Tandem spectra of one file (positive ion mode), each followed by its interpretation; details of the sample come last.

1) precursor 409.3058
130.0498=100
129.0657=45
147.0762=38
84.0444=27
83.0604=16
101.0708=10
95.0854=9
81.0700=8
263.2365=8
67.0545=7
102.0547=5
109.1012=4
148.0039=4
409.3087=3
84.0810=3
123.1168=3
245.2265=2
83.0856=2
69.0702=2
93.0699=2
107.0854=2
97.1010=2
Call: C23H41N2O4+; most likely C23H40N2O4 as [M+H]+. No structure assigned. Likely class: Carboxylic acids and derivatives. Retention 6.5 min.
Peaks:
  409.3087: precursor
  263.2365: C18H31O+ (loss of C5H10N2O3)
  147.0762: C5H11N2O3+
  130.0498: C5H8NO3+
  129.0657: C5H9N2O2+
  109.1012: C8H13+
  102.0547: C4H8NO2+
  101.0708: C4H9N2O+
  95.0854: C7H11+
  84.0444: C4H6NO+
  83.0604: C4H7N2+
  81.0700: C6H9+
  67.0545: C5H7+

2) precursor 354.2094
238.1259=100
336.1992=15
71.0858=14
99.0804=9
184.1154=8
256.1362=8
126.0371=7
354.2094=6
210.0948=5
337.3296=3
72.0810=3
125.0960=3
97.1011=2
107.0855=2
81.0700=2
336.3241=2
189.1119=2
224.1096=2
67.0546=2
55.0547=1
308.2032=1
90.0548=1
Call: Composition C19H32NO3S+; not identified further. Retention 6.5 min.
Peaks:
  354.2094: precursor
  336.1992: C19H30NO2S+ (loss of H2O)
  256.1362: C13H22NO2S+ (loss of C6H10O)
  238.1259: C13H20NOS+ (loss of C6H12O2)
  210.0948: C11H16NOS+ (loss of C8H16O2)
  184.1154: C10H18NS+ (loss of C9H14O3)
  126.0371: C6H8NS+
  99.0804: C6H11O+
  71.0858: C5H11+

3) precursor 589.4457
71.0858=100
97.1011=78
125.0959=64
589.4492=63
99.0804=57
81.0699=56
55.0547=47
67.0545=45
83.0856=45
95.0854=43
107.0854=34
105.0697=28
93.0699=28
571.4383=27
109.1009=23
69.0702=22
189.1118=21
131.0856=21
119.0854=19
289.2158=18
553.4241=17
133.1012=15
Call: Composition C36H61O6+; not identified further. Retention 6.5 min.
Peaks:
  589.4492: precursor
  553.4241: C36H57O4+ (loss of 2 H2O)
  289.2158: C19H29O2+
  189.1118: C9H17O4+
  133.1012: C10H13+
  131.0856: C10H11+
  125.0959: C8H13O+
  119.0854: C9H11+
  109.1009: C8H13+
  107.0854: C8H11+
  105.0697: C8H9+
  99.0804: C6H11O+
  97.1011: C7H13+
  95.0854: C7H11+
  93.0699: C7H9+
  83.0856: C6H11+
  81.0699: C6H9+
  71.0858: C5H11+
  69.0702: C5H9+
  67.0545: C5H7+
  55.0547: C4H7+

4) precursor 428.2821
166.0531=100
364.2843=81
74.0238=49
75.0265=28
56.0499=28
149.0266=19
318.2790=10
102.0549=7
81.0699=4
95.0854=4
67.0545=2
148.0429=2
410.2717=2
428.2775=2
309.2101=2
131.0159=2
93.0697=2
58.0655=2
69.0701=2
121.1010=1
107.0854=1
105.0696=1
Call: C23H42NO4S+; most likely C23H41NO4S as [M+H]+. No structure assigned. Likely class: Carboxylic acids and derivatives. Retention 6.5 min.
Peaks:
  364.2843: C22H38NO3+ (loss of CH4OS)
  318.2790: C21H36NO+ (loss of C2H6O3S)
  166.0531: C5H12NO3S+
  149.0266: C5H9O3S+
  102.0549: C4H8NO2+
  75.0265: C3H7S+
  74.0238: C2H4NO2+
  56.0499: C3H6N+

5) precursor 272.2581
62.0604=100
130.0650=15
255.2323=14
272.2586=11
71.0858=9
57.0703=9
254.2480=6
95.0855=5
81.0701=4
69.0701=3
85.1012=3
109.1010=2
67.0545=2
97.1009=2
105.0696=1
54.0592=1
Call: N-acylethanolamine; NAE 14:0; C16H33NO2; [M+H]+. Retention 6.5 min.
Peaks:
  272.2586: precursor
  255.2323: C16H31O2+ (loss of NH3)
  254.2480: C16H32NO+ (loss of H2O)
  95.0855: C7H11+ (loss of C9H23NO2)
  71.0858: C5H11+
  62.0604: C2H8NO+
  57.0703: C4H9+

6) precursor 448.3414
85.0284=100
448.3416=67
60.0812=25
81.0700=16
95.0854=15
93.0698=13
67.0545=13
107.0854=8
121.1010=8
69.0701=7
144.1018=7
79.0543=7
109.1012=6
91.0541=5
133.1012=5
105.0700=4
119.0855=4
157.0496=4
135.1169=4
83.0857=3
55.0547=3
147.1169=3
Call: C27H45NO4, seen as [M+H]+: CAR 20:4. The chain is known only by its carbons and double bonds. Class: acylcarnitine. Retention 6.6 min.
Peaks:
  448.3416: precursor
  157.0496: C7H9O4+
  147.1169: C11H15+
  144.1018: C7H14NO2+
  135.1169: C10H15+
  133.1012: C10H13+
  121.1010: C9H13+
  119.0855: C9H11+
  109.1012: C8H13+
  107.0854: C8H11+
  105.0700: C8H9+
  95.0854: C7H11+
  93.0698: C7H9+
  91.0541: C7H7+
  85.0284: C4H5O2+
  83.0857: C6H11+
  81.0700: C6H9+
  79.0543: C6H7+
  69.0701: C5H9+
  67.0545: C5H7+
  60.0812: C3H10N+
  55.0547: C4H7+

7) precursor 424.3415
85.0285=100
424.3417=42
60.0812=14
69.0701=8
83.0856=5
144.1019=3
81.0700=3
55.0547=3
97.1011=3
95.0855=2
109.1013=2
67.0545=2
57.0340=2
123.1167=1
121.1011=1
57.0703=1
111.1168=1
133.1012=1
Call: Composition C25H46NO4+; not identified further. Likely class: Fatty Acyls. Retention 6.6 min.
Peaks:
  424.3417: precursor
  85.0285: C4H5O2+
  83.0856: C6H11+
  69.0701: C5H9+
  60.0812: C3H10N+

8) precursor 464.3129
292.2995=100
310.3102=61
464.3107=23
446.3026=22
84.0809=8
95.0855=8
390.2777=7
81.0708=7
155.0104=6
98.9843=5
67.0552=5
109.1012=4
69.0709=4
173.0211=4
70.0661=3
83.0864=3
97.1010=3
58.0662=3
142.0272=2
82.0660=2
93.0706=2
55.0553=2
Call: C23H47NO6P+; most likely C23H46NO6P as [M+H]+. No structure assigned. Likely class: Glycerophospholipids. Retention 6.6 min.
Peaks:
  464.3107: precursor
  446.3026: C23H45NO5P+ (loss of H2O)
  390.2777: C20H41NO4P+ (loss of C3H6O2)
  310.3102: C20H40NO+ (loss of C3H7O5P)
  292.2995: C20H38N+ (loss of C3H9O6P)
  155.0104: C3H8O5P+
  109.1012: C8H13+
  98.9843: H4O4P+
  95.0855: C7H11+
  84.0809: C5H10N+
  81.0708: C6H9+
Candidates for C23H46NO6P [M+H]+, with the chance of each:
  CCCCCC=CCC=CCCCCCCCCNCCOP(=O)(O)OCC(O)CO (in silico) (0.13)
  not listed (0.87)

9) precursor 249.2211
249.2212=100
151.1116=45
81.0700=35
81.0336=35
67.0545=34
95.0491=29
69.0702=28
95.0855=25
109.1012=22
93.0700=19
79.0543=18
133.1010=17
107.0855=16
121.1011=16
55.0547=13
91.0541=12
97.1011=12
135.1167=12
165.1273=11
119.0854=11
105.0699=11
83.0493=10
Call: Composition C17H29O+; not identified further. Retention 6.6 min.
Peaks:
  249.2212: precursor
  165.1273: C11H17O+ (loss of C6H12)
  151.1116: C10H15O+ (loss of C7H14)
  135.1167: C10H15+ (loss of C7H14O)
  133.1010: C10H13+ (loss of C7H16O)
  121.1011: C9H13+ (loss of C8H16O)
  119.0854: C9H11+ (loss of C8H18O)
  109.1012: C8H13+ (loss of C9H16O)
  107.0855: C8H11+ (loss of C9H18O)
  105.0699: C8H9+ (loss of C9H20O)
  97.1011: C7H13+ (loss of C10H16O)
  95.0855: C7H11+ (loss of C10H18O)
  95.0491: C6H7O+ (loss of C11H22)
  93.0700: C7H9+ (loss of C10H20O)
  91.0541: C7H7+ (loss of C10H22O)
  83.0493: C5H7O+ (loss of C12H22)
  81.0700: C6H9+ (loss of C11H20O)
  81.0336: C5H5O+ (loss of C12H24)
  79.0543: C6H7+ (loss of C11H22O)
  69.0702: C5H9+ (loss of C12H20O)
  67.0545: C5H7+ (loss of C12H22O)
  55.0547: C4H7+ (loss of C13H22O)

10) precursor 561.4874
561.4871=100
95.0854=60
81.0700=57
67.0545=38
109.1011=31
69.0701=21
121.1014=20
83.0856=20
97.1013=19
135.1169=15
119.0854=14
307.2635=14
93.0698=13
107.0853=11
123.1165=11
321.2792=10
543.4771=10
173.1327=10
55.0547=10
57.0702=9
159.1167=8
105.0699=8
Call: Composition C36H65O4+; not identified further. Retention 6.6 min.
Peaks:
  561.4871: precursor
  543.4771: C36H63O3+ (loss of H2O)
  321.2792: C21H37O2+
  307.2635: C20H35O2+
  173.1327: C13H17+
  159.1167: C12H15+
  135.1169: C10H15+
  123.1165: C9H15+
  121.1014: C9H13+
  119.0854: C9H11+
  109.1011: C8H13+
  107.0853: C8H11+
  105.0699: C8H9+
  97.1013: C7H13+
  95.0854: C7H11+
  93.0698: C7H9+
  83.0856: C6H11+
  81.0700: C6H9+
  69.0701: C5H9+
  67.0545: C5H7+
  57.0702: C4H9+
  55.0547: C4H7+

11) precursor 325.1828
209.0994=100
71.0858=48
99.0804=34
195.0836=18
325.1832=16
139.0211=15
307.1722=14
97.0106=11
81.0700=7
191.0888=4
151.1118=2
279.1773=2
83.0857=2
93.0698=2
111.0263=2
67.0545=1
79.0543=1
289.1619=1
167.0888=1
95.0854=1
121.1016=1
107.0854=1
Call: Composition C18H29O3S+; not identified further. Retention 6.6 min.
Peaks:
  325.1832: precursor
  307.1722: C18H27O2S+ (loss of H2O)
  209.0994: C12H17OS+ (loss of C6H12O2)
  195.0836: C11H15OS+ (loss of C7H14O2)
  191.0888: C12H15S+ (loss of C6H14O3)
  139.0211: C7H7OS+ (loss of C11H22O2)
  99.0804: C6H11O+
  97.0106: C5H5S+
  81.0700: C6H9+
  71.0858: C5H11+

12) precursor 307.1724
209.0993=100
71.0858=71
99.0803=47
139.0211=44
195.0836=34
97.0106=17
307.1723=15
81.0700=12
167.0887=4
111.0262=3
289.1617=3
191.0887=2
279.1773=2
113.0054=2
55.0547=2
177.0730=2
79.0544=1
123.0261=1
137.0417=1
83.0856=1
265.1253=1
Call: Tentative composition C18H27O2S+. Retention 6.6 min.
Peaks:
  307.1723: precursor
  209.0993: C12H17OS+ (loss of C6H10O)
  195.0836: C11H15OS+ (loss of C7H12O)
  167.0887: C10H15S+ (loss of C8H12O2)
  139.0211: C7H7OS+ (loss of C11H20O)
  99.0803: C6H11O+
  97.0106: C5H5S+
  81.0700: C6H9+
  71.0858: C5H11+

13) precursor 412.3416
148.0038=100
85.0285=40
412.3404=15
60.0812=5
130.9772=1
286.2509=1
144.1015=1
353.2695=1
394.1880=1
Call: CAR 17:1, C24H45NO4, [M+H]+; acylcarnitine by its class-specific fragments. The chain is known only by its carbons and double bonds. Retention 6.7 min.
Peaks:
  412.3404: precursor
  85.0285: C4H5O2+
  60.0812: C3H10N+

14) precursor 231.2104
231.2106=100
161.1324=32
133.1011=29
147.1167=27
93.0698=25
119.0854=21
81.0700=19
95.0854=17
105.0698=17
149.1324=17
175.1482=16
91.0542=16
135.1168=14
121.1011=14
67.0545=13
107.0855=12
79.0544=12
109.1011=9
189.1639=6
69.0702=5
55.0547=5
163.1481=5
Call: Composition C17H27+; not identified further. Retention 6.7 min.
Peaks:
  231.2106: precursor
  189.1639: C14H21+ (loss of C3H6)
  175.1482: C13H19+ (loss of C4H8)
  163.1481: C12H19+ (loss of C5H8)
  161.1324: C12H17+ (loss of C5H10)
  149.1324: C11H17+ (loss of C6H10)
  147.1167: C11H15+ (loss of C6H12)
  135.1168: C10H15+ (loss of C7H12)
  133.1011: C10H13+ (loss of C7H14)
  121.1011: C9H13+ (loss of C8H14)
  119.0854: C9H11+ (loss of C8H16)
  109.1011: C8H13+ (loss of C9H14)
  107.0855: C8H11+ (loss of C9H16)
  105.0698: C8H9+ (loss of C9H18)
  95.0854: C7H11+ (loss of C10H16)
  93.0698: C7H9+ (loss of C10H18)
  91.0542: C7H7+ (loss of C10H20)
  81.0700: C6H9+ (loss of C11H18)
  79.0544: C6H7+ (loss of C11H20)
  69.0702: C5H9+ (loss of C12H18)
  67.0545: C5H7+ (loss of C12H20)
  55.0547: C4H7+ (loss of C13H20)

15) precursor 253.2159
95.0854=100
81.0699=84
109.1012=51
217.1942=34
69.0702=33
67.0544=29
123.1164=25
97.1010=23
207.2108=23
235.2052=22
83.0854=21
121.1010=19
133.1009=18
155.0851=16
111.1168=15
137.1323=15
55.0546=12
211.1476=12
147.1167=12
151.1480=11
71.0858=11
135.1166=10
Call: Composition C16H29O2+; not identified further. Retention 6.7 min.
Peaks:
  235.2052: C16H27O+ (loss of H2O)
  217.1942: C16H25+ (loss of 2 H2O)
  207.2108: C15H27+ (loss of CH2O2)
  151.1480: C11H19+ (loss of C5H10O2)
  137.1323: C10H17+ (loss of C6H12O2)
  135.1166: C10H15+ (loss of C6H14O2)
  133.1009: C10H13+ (loss of C6H16O2)
  123.1164: C9H15+ (loss of C7H14O2)
  121.1010: C9H13+ (loss of C7H16O2)
  111.1168: C8H15+ (loss of C8H14O2)
  109.1012: C8H13+ (loss of C8H16O2)
  97.1010: C7H13+ (loss of C9H16O2)
  95.0854: C7H11+ (loss of C9H18O2)
  83.0854: C6H11+ (loss of C10H18O2)
  81.0699: C6H9+ (loss of C10H20O2)
  71.0858: C5H11+ (loss of C11H18O2)
  69.0702: C5H9+ (loss of C11H20O2)
  67.0544: C5H7+ (loss of C11H22O2)
  55.0546: C4H7+ (loss of C12H22O2)

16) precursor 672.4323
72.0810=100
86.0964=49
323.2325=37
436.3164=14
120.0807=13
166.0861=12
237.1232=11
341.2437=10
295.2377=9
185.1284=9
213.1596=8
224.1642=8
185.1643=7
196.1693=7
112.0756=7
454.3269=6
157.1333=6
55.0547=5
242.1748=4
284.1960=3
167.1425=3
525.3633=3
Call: C36H58N5O7+; most likely C36H57N5O7 as [M+H]+. No structure assigned. Likely class: Peptidomimetics. Retention 6.7 min.
Peaks:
  454.3269: C24H44N3O5+
  436.3164: C24H42N3O4+
  341.2437: C18H33N2O4+
  323.2325: C18H31N2O3+
  295.2377: C17H31N2O2+
  242.1748: C13H24NO3+
  237.1232: C12H17N2O3+
  224.1642: C13H22NO2+
  213.1596: C11H21N2O2+
  196.1693: C12H22NO+
  185.1643: C10H21N2O+
  185.1284: C9H17N2O2+
  166.0861: C9H12NO2+
  157.1333: C8H17N2O+
  120.0807: C8H10N+
  112.0756: C6H10NO+
  86.0964: C5H12N+
  72.0810: C4H10N+
  55.0547: C4H7+

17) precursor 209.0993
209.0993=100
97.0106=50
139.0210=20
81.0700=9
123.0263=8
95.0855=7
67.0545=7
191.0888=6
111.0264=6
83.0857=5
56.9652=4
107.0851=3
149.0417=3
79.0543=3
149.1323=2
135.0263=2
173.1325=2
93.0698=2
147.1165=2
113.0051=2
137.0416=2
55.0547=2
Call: Composition C12H17OS+; not identified further. Retention 6.7 min.
Peaks:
  209.0993: precursor
  191.0888: C12H15S+ (loss of H2O)
  149.1323: C11H17+ (loss of COS)
  149.0417: C9H9S+ (loss of C3H8O)
  147.1165: C11H15+ (loss of CH2OS)
  139.0210: C7H7OS+ (loss of C5H10)
  137.0416: C8H9S+ (loss of C4H8O)
  135.0263: C8H7S+ (loss of C4H10O)
  123.0263: C7H7S+ (loss of C5H10O)
  113.0051: C5H5OS+ (loss of C7H12)
  111.0264: C6H7S+ (loss of C6H10O)
  107.0851: C8H11+ (loss of C4H6OS)
  97.0106: C5H5S+ (loss of C7H12O)
  95.0855: C7H11+ (loss of C5H6OS)
  93.0698: C7H9+ (loss of C5H8OS)
  83.0857: C6H11+ (loss of C6H6OS)
  81.0700: C6H9+ (loss of C6H8OS)
  79.0543: C6H7+ (loss of C6H10OS)
  67.0545: C5H7+ (loss of C7H10OS)

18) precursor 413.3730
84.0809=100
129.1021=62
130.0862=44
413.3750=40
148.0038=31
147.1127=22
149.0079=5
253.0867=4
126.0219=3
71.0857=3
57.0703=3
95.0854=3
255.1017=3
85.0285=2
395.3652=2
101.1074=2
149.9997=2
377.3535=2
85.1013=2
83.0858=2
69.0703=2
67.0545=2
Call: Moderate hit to Lys-C18:0, CCCCCCCCCCCCCCCCCC(=O)NC(CCCCN)C(=O)O; C24H48N2O3 as [M+H]+. The formula is firmer than the structure. Chain, branch and double-bond positions are not determined. Retention 6.7 min.
Peaks:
  413.3750: precursor
  147.1127: C6H15N2O2+
  130.0862: C6H12NO2+
  129.1021: C6H13N2O+
  101.1074: C5H13N2+
  95.0854: C7H11+
  85.1013: C6H13+
  84.0809: C5H10N+

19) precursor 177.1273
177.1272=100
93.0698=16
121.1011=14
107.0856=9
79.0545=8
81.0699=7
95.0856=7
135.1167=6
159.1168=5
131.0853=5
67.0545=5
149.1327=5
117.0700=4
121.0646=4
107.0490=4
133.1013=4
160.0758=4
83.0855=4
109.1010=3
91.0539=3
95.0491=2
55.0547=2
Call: Composition C12H17O+; not identified further. Retention 6.7 min.
Peaks:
  177.1272: precursor
  159.1168: C12H15+ (loss of H2O)
  149.1327: C11H17+ (loss of CO)
  135.1167: C10H15+ (loss of C2H2O)
  133.1013: C10H13+ (loss of C2H4O)
  131.0853: C10H11+ (loss of C2H6O)
  121.1011: C9H13+ (loss of C3H4O)
  121.0646: C8H9O+ (loss of C4H8)
  117.0700: C9H9+ (loss of C3H8O)
  109.1010: C8H13+ (loss of C4H4O)
  107.0856: C8H11+ (loss of C4H6O)
  107.0490: C7H7O+ (loss of C5H10)
  95.0856: C7H11+ (loss of C5H6O)
  95.0491: C6H7O+ (loss of C6H10)
  93.0698: C7H9+ (loss of C5H8O)
  91.0539: C7H7+ (loss of C5H10O)
  83.0855: C6H11+ (loss of C6H6O)
  81.0699: C6H9+ (loss of C6H8O)
  79.0545: C6H7+ (loss of C6H10O)
  67.0545: C5H7+ (loss of C7H10O)
  55.0547: C4H7+ (loss of C8H10O)

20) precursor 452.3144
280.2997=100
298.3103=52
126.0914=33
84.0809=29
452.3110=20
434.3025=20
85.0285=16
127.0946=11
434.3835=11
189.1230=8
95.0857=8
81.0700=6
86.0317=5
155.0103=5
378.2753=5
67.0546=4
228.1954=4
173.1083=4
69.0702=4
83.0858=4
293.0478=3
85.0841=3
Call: Lipid LPE O-17:1 (C22H46NO6P, [M+H]+); chains and positions are not fixed. Retention 6.7 min.
Peaks:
  452.3110: precursor
  434.3025: C22H45NO5P+ (loss of H2O)
  298.3103: C19H40NO+ (loss of C3H7O5P)
  280.2997: C19H38N+ (loss of C3H9O6P)
  228.1954: C13H26NO2+
  155.0103: C3H8O5P+
  126.0914: C7H12NO+
  95.0857: C7H11+
  85.0285: C4H5O2+
  84.0809: C5H10N+
  81.0700: C6H9+
  67.0546: C5H7+

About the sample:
Source given for the study: environmental samples
Acquired on: Q Exactive
Method: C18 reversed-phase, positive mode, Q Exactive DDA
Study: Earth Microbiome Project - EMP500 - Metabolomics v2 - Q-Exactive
